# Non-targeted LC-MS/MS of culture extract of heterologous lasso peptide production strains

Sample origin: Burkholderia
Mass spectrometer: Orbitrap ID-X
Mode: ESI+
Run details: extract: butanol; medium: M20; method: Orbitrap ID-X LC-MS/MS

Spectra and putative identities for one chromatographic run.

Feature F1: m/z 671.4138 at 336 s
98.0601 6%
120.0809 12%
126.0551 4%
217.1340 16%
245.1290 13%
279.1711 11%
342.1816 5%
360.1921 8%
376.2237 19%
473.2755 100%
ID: Ion C35H55N6O7+, likely [M+H]+ of C35H54N6O7; structure open. Likely class: Polypeptides.
Possible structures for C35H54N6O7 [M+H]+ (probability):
- CC(C)CC(NC(=O)C(Cc1ccccc1)NC(=O)C1CCCN1C(=O)C1CCCN1C(=O)C(NC(=O)C(N)C(C)C)C(C)C)C(=O)O: 57%
- CCC(C)C(NC(=O)C(Cc1ccccc1)NC(=O)C1CCCN1C(=O)C1CCCN1C(=O)C(NC(=O)C(N)C(C)C)C(C)C)C(=O)O (in silico): 5%
- not listed: 38%
Peak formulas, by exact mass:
- 473.2755 = C25H37N4O5+
- 376.2237 = C20H30N3O4+
- 360.1921 = C19H26N3O4+
- 342.1816 = C19H24N3O3+
- 279.1711 = C15H23N2O3+
- 245.1290 = C14H17N2O2+
- 217.1340 = C13H17N2O+
- 126.0551 = C6H8NO2+
- 120.0809 = C8H10N+
- 98.0601 = C5H8NO+

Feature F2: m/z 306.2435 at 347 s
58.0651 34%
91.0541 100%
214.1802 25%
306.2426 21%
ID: Ion C19H32NO2+, likely [M]+ of C19H32NO2; structure open. Likely class: Benzene and substituted derivatives.
Possible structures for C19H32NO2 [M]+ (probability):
- C[N+](C)(CCCCCCCCCC(=O)O)Cc1ccccc1 (in silico): 21%
- not listed: 79%
Peak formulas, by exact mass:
- 306.2426 = C19H32NO2+ precursor
- 214.1802 = C12H24NO2+
- 91.0541 = C7H7+
- 58.0651 = C3H8N+

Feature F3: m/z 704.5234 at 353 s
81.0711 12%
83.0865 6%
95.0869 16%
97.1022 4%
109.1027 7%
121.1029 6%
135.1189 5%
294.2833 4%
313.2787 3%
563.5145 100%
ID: Composition C38H75NO8P+; not identified further. Likely class: Glycerophospholipids.
Peak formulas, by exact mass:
- 563.5145 = C33H72O4P+
- 83.0865 = C6H11+

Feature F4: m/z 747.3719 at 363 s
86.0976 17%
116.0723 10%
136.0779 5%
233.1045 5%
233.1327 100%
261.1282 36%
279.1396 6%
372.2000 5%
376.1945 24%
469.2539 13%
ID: Ion C39H51N6O9+, likely [M+H]+ of C39H50N6O9; structure open. Likely class: Polypeptides.
Possible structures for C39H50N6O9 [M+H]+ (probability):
- CC(C)CC(NC(=O)C(Cc1ccccc1)NC(=O)C1CCC(=O)N1)C(=O)N1CCCC1C(=O)NC(Cc1ccc(O)cc1)C(=O)N1CCCC1C(=O)O (in silico): 18%
- not listed: 82%
Peak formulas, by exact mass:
- 261.1282 = C19H17O+
- 233.1327 = C18H17+

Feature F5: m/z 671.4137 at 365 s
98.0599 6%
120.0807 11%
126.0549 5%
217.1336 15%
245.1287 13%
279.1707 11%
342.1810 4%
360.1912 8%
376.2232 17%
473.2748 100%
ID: Ion C35H55N6O7+, likely [M+H]+ of C35H54N6O7; structure open. Likely class: Polypeptides.
Possible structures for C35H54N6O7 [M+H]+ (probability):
- CC(C)CC(NC(=O)C(Cc1ccccc1)NC(=O)C1CCCN1C(=O)C1CCCN1C(=O)C(NC(=O)C(N)C(C)C)C(C)C)C(=O)O: 47%
- CCC(C)C(NC(=O)C(Cc1ccccc1)NC(=O)C1CCCN1C(=O)C1CCCN1C(=O)C(NC(=O)C(N)C(C)C)C(C)C)C(=O)O (in silico): 3%
- not listed: 50%
Peak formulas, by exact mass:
- 473.2748 = C25H37N4O5+
- 376.2232 = C20H30N3O4+
- 360.1912 = C19H26N3O4+
- 279.1707 = C15H23N2O3+
- 245.1287 = C14H17N2O2+
- 217.1336 = C13H17N2O+
- 126.0549 = C6H8NO2+
- 120.0807 = C8H10N+
- 98.0599 = C5H8NO+

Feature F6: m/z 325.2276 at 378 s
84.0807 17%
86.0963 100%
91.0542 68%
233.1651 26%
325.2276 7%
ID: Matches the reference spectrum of Denatonium. Formula C21H29N2O, ion [M]+, structure CC[N+](CC)(CC(=O)Nc1c(C)cccc1C)Cc1ccccc1. Compound class: Carboxylic acids and derivatives.
Peak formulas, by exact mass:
- 325.2276 = C21H29N2O+ precursor
- 233.1651 = C14H21N2O+
- 91.0542 = C7H7+ benzyl/tropylium
- 86.0963 = C5H12N+
- 84.0807 = C5H10N+

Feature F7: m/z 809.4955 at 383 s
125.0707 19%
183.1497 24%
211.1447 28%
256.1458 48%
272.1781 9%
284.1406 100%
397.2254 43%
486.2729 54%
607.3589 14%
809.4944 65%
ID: Unassigned.

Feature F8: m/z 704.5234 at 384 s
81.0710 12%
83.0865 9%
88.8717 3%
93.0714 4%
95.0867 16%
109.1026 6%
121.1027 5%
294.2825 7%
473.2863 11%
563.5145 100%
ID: Composition C38H75NO8P+; not identified further. Likely class: Glycerophospholipids.
Peak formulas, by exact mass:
- 563.5145 = C33H72O4P+
- 83.0865 = C6H11+

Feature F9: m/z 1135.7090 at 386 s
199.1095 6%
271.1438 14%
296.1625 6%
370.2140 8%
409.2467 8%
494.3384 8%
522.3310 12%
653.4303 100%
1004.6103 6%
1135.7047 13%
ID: Not annotated.

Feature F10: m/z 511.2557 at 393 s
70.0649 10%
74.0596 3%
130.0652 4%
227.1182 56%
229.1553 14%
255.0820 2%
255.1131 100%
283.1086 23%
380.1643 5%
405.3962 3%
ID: Ion C27H35N4O6+, likely [M+H]+ of C27H34N4O6; structure open.
Peak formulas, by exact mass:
- 380.1643 = C26H22NO2+
- 283.1086 = C16H15N2O3+
- 255.1131 = C15H15N2O2+
- 229.1553 = C11H21N2O3+
- 227.1182 = C14H15N2O+
- 130.0652 = C9H8N+
- 70.0649 = C4H8N+

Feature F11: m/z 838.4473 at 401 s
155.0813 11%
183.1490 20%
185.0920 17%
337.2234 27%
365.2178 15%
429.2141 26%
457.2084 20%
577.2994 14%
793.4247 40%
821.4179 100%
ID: Ion C41H60N9O10+, likely [M+NH4]+ of C41H56N8O10; structure open.
Peak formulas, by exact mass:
- 821.4179 = C41H57N8O10+
- 793.4247 = C40H57N8O9+
- 185.0920 = C8H13N2O3+
- 183.1490 = C10H19N2O+
- 155.0813 = C7H11N2O2+

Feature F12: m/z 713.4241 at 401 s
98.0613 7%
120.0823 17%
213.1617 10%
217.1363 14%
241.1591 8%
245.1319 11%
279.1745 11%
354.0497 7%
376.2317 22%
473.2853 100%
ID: Unknown.

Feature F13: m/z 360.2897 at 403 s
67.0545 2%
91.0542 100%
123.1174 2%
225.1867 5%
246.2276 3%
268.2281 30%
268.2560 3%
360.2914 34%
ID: Composition C23H38NO2+; not identified further. Likely class: Benzene and substituted derivatives.
Peak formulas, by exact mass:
- 360.2914 = C23H38NO2+ precursor
- 268.2281 = C16H30NO2+
- 91.0542 = C7H7+

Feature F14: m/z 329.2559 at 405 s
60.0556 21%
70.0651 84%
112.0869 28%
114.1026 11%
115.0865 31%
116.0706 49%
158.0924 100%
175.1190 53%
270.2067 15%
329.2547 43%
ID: [M+H]+ of C10:0 N-Acyl Arginine (C16H32N4O3); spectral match. CCCCCCCCCC(=O)NC(CCCN=C(N)N)C(=O)O.
Peak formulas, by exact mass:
- 329.2547 = C16H33N4O3+ precursor
- 270.2067 = C15H28NO3+ (piece *CCCC(NC(=O)CCCCCCCCC)C(=O)O)
- 175.1190 = C6H15N4O2+ (piece *NC(CCCN=C(N)N)C(=O)O)
- 158.0924 = C6H12N3O2+ (piece *C(CCCN=C(N)N)C(=O)O)
- 116.0706 = C5H10NO2+
- 115.0865 = C5H11N2O+
- 114.1026 = C5H12N3+
- 112.0869 = C5H10N3+
- 70.0651 = C4H8N+

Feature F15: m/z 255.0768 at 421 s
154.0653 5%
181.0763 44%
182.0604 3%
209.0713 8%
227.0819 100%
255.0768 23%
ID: Ion C14H11N2O3+, likely [M+H]+ of C14H10N2O3; structure open.
Possible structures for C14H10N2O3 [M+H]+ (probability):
- 9H-Pyrido(3,4-b)indole-3-carboxylic acid, 1-acetyl-, CC(=O)c1nc(C(=O)O)cc2c1[nH]c1ccccc12: 15%
- O=C(O)c1cc2c([nH]c3ccccc32)c(C=CO)n1 (in silico): 5%
- 5-methyl-4-oxo-1H-1,10-phenanthroline-2-carboxylic acid, Cc1cc2cccnc2c2[nH]c(C(=O)O)cc(=O)c12: 3%
- not listed: 77%
Peak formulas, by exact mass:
- 255.0768 = C14H11N2O3+ precursor
- 227.0819 = C13H11N2O2+
- 209.0713 = C13H9N2O+
- 181.0763 = C12H9N2+
- 154.0653 = C11H8N+

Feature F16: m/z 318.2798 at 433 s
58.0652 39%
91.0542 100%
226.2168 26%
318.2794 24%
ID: Ion C21H36NO+, likely [M]+ of C21H36NO; structure open. Likely class: Benzene and substituted derivatives.
Possible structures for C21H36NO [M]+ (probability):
- CC(=O)CCCCCCCCCC[N+](C)(C)Cc1ccccc1 (in silico): 23%
- not listed: 77%
Peak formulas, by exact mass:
- 318.2794 = C21H36NO+ precursor
- 226.2168 = C14H28NO+
- 91.0542 = C7H7+
- 58.0652 = C3H8N+

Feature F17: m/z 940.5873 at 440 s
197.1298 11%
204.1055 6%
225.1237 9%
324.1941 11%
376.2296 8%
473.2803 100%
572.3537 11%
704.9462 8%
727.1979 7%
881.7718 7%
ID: Unassigned.

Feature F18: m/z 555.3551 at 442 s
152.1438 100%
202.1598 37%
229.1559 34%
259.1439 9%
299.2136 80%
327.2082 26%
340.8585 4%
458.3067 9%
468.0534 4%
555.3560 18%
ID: Not annotated.

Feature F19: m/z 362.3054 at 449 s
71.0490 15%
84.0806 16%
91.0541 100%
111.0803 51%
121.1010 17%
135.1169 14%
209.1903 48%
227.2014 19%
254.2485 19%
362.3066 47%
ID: Composition C23H40NO2+; not identified further. Likely class: Benzene and substituted derivatives.
Peak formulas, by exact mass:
- 362.3066 = C23H40NO2+ precursor
- 254.2485 = C16H32NO+
- 227.2014 = C14H27O2+
- 209.1903 = C14H25O+
- 135.1169 = C10H15+
- 121.1010 = C9H13+
- 111.0803 = C7H11O+
- 91.0541 = C7H7+
- 84.0806 = C5H10N+
- 71.0490 = C4H7O+

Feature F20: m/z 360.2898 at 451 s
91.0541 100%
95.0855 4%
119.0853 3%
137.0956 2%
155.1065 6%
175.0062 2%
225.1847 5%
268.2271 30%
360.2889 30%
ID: Composition C23H38NO2+; not identified further. Likely class: Benzene and substituted derivatives.
Peak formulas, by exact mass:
- 360.2889 = C23H38NO2+ precursor
- 268.2271 = C16H30NO2+
- 225.1847 = C14H25O2+
- 155.1065 = C9H15O2+
- 95.0855 = C7H11+
- 91.0541 = C7H7+
